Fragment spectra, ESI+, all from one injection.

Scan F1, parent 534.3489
(133.085, 1000); (89.059, 579) C4H9O2+; (177.112, 210) C8H17O4+; (145.085, 188) C7H13O3+; (210.185, 127) C13H24NO+; (101.059, 118) C5H9O2+; (87.044, 69) C4H7O2+; (193.158, 65) C13H21O+; (195.122, 55) C8H19O5+; (189.112, 50) C9H17O4+; (107.070, 49) C4H11O3+; (135.116, 41) C10H15+; (239.149, 38); (151.096, 37); (131.070, 36)
Result: Ion C23H52NO12+, likely [M+NH4]+ of C23H48O12; structure open. Estimated probability 0.94. RT = 3.4 min.
Chance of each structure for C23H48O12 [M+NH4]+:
COCCOCCOCCOCCOCCOCCOCCOCCOCCOCCOCCO, p=0.17
CC(O)COCCOCCOCCOCCOCCOCCOCCOCCOCCOCCO, p=0.08
not listed, p=0.75

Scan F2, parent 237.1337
(117.054, 1000) C5H9O3+; (103.075, 421) C5H11O2+; (59.049, 176) C3H7O+
Result: Ion C10H21O6+, likely [M+H]+ of C10H20O6; structure open. Class: Carboxylic acids and derivatives. Estimated probability 0.99. RT = 3.5 min.
Chance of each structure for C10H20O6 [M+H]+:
methyl 2-[2-[2-(2-methoxyethoxy)ethoxy]ethoxy]acetate, COCCOCCOCCOCC(=O)OC, p=0.39
2-[2-(2-methoxyethoxy)ethoxy]ethyl 2-methoxyacetate, COCCOCCOCCOC(=O)COC, p=0.24
not listed, p=0.37

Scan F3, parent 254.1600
(117.054, 1000) C5H9O3+; (103.075, 448) C5H11O2+; (236.037, 122); (237.133, 68) C10H21O6+; (59.049, 65) C3H7O+
Result: Ion C10H24NO6+, likely [M+NH4]+ of C10H20O6; structure open. Class: Carboxylic acids and derivatives. Estimated probability 0.99. RT = 3.5 min.
Chance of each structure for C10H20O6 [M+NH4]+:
2-[2-(2-methoxyethoxy)ethoxy]ethyl 2-methoxyacetate, COCCOCCOCCOC(=O)COC, p=0.15
methyl 2-[2-[2-(2-methoxyethoxy)ethoxy]ethoxy]acetate, COCCOCCOCCOCC(=O)OC, p=0.13
COCCOCCOCCOC(=O)C(C)O (in silico), p=0.12
not listed, p=0.60

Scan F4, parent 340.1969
(117.054, 1000) C5H9O3+; (340.194, 173) C14H30NO8+ (precursor); (161.080, 72) C7H13O4+; (103.075, 58) C5H11O2+; (208.028, 44); (118.057, 43); (182.049, 31)
Result: Ion C14H30NO8+, likely [M+NH4]+ of C14H26O8; structure open. Estimated probability 0.96. RT = 4.0 min.
Chance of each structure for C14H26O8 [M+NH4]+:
CCOC(=O)CCOCCOCCOCCOCCC(=O)O, p=0.20
CCOC(=O)CCOCCOCCOCCOCC(=O)OC, p=0.13
not listed, p=0.67

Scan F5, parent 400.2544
(87.044, 1000) C4H7O2+; (131.070, 288) C6H11O3+; (133.085, 165); (113.059, 156) C6H9O2+; (89.059, 149) C4H9O2+; (175.096, 126) C8H15O4+; (368.227, 91) C16H34NO8+; (259.153, 87); (400.254, 78) C17H38NO9+ (precursor); (157.085, 64) C8H13O3+; (219.122, 43) C10H19O5+; (177.112, 36); (95.049, 33); (203.127, 32); (88.047, 31)
Result: Ion C17H38NO9+, likely [M+NH4]+ of C17H34O9; structure open. Estimated probability 0.94. RT = 4.2 min.
Chance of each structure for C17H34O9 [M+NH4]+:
COCCOCCOCCOCCOCCOCCOCCC(=O)OC, p=0.30
not listed, p=0.70

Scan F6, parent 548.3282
(117.054, 1000) C5H9O3+; (143.070, 521) C7H11O3+; (133.085, 347); (89.059, 263) C4H9O2+; (99.044, 191) C5H7O2+; (452.281, 146); (389.180, 113); (161.080, 112) C7H13O4+; (103.922, 109); (101.059, 108) C5H9O2+; (103.075, 103) C5H11O2+; (113.059, 95) C6H9O2+; (518.074, 73); (374.993, 70); (73.028, 68) C3H5O2+; (66.906, 62); (73.094, 62); (62.941, 61); (269.012, 60); (52.054, 59); (64.056, 59); (68.925, 54); (65.964, 52)
Result: Ion C23H50NO13+, likely [M+NH4]+ of C23H46O13; structure open. Estimated probability 0.94. RT = 5.2 min.
Chance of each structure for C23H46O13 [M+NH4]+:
COC(=O)COCCOCCOCCOCCOCCOCCOCCOCCOCCOCCO, p=0.10
O=C(O)CCOCCOCCOCCOCCOCCOCCOCCOCCOCCOCCO, p=0.04
not listed, p=0.86

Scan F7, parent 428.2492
(117.054, 1000) C5H9O3+; (101.059, 449) C5H9O2+; (161.081, 125) C7H13O4+; (118.057, 95); (59.049, 45) C3H7O+; (102.063, 39)
Result: Ion C18H38NO10+, likely [M+NH4]+ of C18H34O10; structure open. Estimated probability 0.93. RT = 5.4 min.
Chance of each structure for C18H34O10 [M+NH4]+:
COC(=O)COCCOCCOCCOCCOCCOCCOCC(C)=O (in silico), p=0.07
CCOC(=O)CCOCCOCCOCCOCCOCCOCC(=O)OC, p=0.06
not listed, p=0.87

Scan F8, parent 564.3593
(143.070, 1000) C7H11O3+; (89.059, 547) C4H9O2+; (133.085, 448); (99.044, 325) C5H7O2+; (87.044, 245) C4H7O2+; (125.059, 186) C7H9O2+; (73.028, 166) C3H5O2+; (101.059, 143) C5H9O2+; (103.075, 133) C5H11O2+; (113.059, 120) C6H9O2+; (131.070, 110) C6H11O3+; (71.049, 103) C4H7O+; (436.253, 93); (177.112, 84) C8H17O4+; (275.148, 71) C13H23O6+; (451.252, 70) C21H39O10+; (145.085, 66) C7H13O3+; (147.101, 64) C7H15O3+; (59.049, 62) C3H7O+; (115.075, 61) C6H11O2+; (175.096, 60) C8H15O4+; (155.070, 56) C8H11O3+; (231.122, 49) C11H19O5+; (187.096, 48) C9H15O4+; (111.044, 45) C6H7O2+; (107.070, 44) C4H11O3+; (137.059, 43) C8H9O2+; (117.054, 42) C5H9O3+; (97.064, 40) C6H9O+; (83.049, 38); (73.064, 38); (117.091, 33); (95.049, 32); (468.278, 32)
Result: Ion C24H54NO13+, likely [M+NH4]+ of C24H50O13; structure open. Class: Organooxygen compounds. Estimated probability 0.94. RT = 5.4 min.
Chance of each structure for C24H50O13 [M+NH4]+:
dodecaethylene glycol, OCCOCCOCCOCCOCCOCCOCCOCCOCCOCCOCCOCCO, p=0.20
not listed, p=0.80

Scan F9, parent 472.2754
(117.054, 1000) C5H9O3+; (101.059, 433) C5H9O2+; (161.080, 112) C7H13O4+; (118.057, 79); (59.049, 49) C3H7O+; (102.062, 31)
Result: Ion C20H42NO11+, likely [M+NH4]+ of C20H38O11; structure open. Estimated probability 0.92. RT = 5.5 min.
Chance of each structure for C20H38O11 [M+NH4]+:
CCOC(=O)CCOCCOCCOCCOCCOCCOCCOCC(=O)OC, p=0.09
COC(=O)COCCOCCOCCOCCOCCOCCOCCOCC(C)=O (in silico), p=0.05
COC(=O)CCCOCCOCCOCCOCCOCCOCCOCC(=O)OC (in silico), p=0.03
not listed, p=0.83

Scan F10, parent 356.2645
(89.059, 1000) C4H9O2+; (133.085, 756); (99.044, 559) C5H7O2+; (145.121, 420) C8H17O2+; (338.174, 329); (117.054, 202) C5H9O3+; (314.176, 182); (177.112, 180) C8H17O4+; (338.138, 180); (339.236, 176) C16H35O7+; (101.095, 154) C6H13O+; (297.168, 135); (149.132, 123) C11H17+; (294.123, 123); (338.231, 113); (283.175, 111) C12H27O7+; (324.190, 93); (114.065, 92); (85.028, 87) C4H5O2+; (187.093, 74); (324.127, 74); (189.147, 74) C10H21O3+; (107.070, 69) C4H11O3+; (338.102, 67); (296.089, 67); (310.143, 61); (57.070, 54) C4H9+; (141.088, 48); (285.083, 47); (236.091, 47); (195.137, 47) C12H19O2+; (226.821, 45); (147.044, 45); (225.149, 45); (128.068, 43); (174.819, 43)
Result: Ion C16H38NO7+, likely [M+NH4]+ of C16H34O7; structure open. Class: Organooxygen compounds. Estimated probability 0.97. RT = 5.5 min.
Chance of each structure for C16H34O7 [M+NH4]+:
CCCCOCCOCCOCCOCCOCCOCCO, p=0.31
CC(C)COCCOCCOCCOCCOCCOCCO, p=0.07
not listed, p=0.62

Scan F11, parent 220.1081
(220.108, 1000) C11H14N3O2+ (precursor); (87.044, 179) C4H7O2+; (134.071, 51) C7H8N3+; (162.091, 18) C10H12NO+; (196.030, 14); (118.064, 13) C8H8N+; (148.087, 11) C8H10N3+; (132.080, 9) C9H10N+; (160.075, 9) C10H10NO+
Result: Ion C11H14N3O2+, likely [M+H]+ of C11H13N3O2; structure open. Estimated probability 0.78. RT = 5.8 min

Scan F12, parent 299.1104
(299.109, 1000) C12H20NaO7+ (precursor); (211.057, 58) C8H12NaO5+; (271.078, 37) C10H16NaO7+; (225.073, 29) C9H14NaO5+; (288.000, 10)
Result: Best structure, with high confidence: Triethyl citrate, CCOC(=O)CC(O)(CC(=O)OCC)C(=O)OCC (C12H20O7, [M+Na]+). Class: Carboxylic acids and derivatives. Estimated probability 0.93. RT = 6.0 min.
Chance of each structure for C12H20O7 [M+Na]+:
Triethyl citrate, CCOC(=O)CC(O)(CC(=O)OCC)C(=O)OCC, p=0.93
not listed, p=0.07

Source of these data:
Source given for the study: environmental samples
Acquired on: LTQ Orbitrap Elite
Material: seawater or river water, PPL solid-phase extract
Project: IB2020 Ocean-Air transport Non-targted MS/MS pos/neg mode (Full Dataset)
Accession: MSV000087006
